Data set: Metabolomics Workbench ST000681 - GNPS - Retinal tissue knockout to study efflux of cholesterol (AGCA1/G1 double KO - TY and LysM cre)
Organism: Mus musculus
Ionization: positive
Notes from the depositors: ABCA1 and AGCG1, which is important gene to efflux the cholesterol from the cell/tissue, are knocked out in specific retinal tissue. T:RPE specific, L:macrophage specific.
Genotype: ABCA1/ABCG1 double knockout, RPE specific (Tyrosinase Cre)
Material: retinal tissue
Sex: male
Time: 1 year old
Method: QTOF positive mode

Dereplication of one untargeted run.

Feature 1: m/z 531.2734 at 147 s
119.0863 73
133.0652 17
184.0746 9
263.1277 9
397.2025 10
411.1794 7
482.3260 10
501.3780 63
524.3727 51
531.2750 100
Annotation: No confident match or formula.

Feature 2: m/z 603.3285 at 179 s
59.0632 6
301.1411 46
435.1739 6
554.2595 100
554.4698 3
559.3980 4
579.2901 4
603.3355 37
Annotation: Unknown.

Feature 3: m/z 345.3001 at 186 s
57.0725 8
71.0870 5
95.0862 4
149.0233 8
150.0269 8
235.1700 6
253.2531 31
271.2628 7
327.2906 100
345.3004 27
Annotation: The ion is C20H41O4+. Likely class: Glycerolipids. Estimated probability 1.00.
Peak assignments: 71.0870 = C5H11+; 253.2531 = C17H33O+ (C3H8O3 lost); 271.2628 = C17H35O2+ (C3H6O2 lost); 327.2906 = C20H39O3+ (H2O lost); 345.3004 = precursor

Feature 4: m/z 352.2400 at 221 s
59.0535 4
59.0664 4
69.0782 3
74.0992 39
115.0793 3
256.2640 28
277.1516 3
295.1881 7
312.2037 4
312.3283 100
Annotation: Unknown.

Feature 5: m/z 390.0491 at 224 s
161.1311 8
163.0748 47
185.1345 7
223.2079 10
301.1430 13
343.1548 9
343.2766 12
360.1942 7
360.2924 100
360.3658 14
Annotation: No confident match or formula.

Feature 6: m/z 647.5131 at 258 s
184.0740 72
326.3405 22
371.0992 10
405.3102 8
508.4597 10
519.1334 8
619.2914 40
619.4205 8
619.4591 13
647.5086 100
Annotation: sphingomyelin; SM 30:1;O2; C35H71N2O6P; [M+H]+.
Peak assignments: 184.0740 = C5H15NO4P+; 326.3405 = C21H44NO+; 647.5086 = precursor

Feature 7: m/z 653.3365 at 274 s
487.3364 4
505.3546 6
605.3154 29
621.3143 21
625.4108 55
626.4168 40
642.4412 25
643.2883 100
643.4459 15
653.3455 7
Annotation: No confident match or formula.

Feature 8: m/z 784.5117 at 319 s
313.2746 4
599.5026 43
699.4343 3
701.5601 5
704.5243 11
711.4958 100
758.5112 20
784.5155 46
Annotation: Fragments are those of a phosphatidylserine. Mass fits PS 36:4, C42H74NO10P, as [M+H]+.
Peak assignments: 313.2746 = C19H37O3+; 599.5026 = C39H67O4+; 711.4958 = C40H72O8P+ (C2H3NO2 lost); 784.5155 = precursor

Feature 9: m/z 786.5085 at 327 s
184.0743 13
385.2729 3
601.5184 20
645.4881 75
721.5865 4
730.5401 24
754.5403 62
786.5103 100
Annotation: Formula only (level 4): ion C45H73NO8P+; adduct uncertain.
Peak assignments: 184.0743 = C5H15NO4P+; 601.5184 = C39H69O4+; 786.5103 = precursor

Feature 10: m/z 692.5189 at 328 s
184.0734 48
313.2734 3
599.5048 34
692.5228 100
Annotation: PC 29:0, C37H74NO8P, [M+H]+; phosphatidylcholine by its class-specific fragments.
Peak assignments: 184.0734 = C5H15NO4P+; 313.2734 = C19H37O3+; 692.5228 = precursor

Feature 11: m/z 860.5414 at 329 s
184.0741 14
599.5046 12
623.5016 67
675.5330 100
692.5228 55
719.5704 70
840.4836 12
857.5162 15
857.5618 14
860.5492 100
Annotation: [M+H]+ of PS 42:8, C48H78NO10P (rule-based lipid annotation).
Peak assignments: 599.5046 = C39H67O4+; 860.5492 = precursor
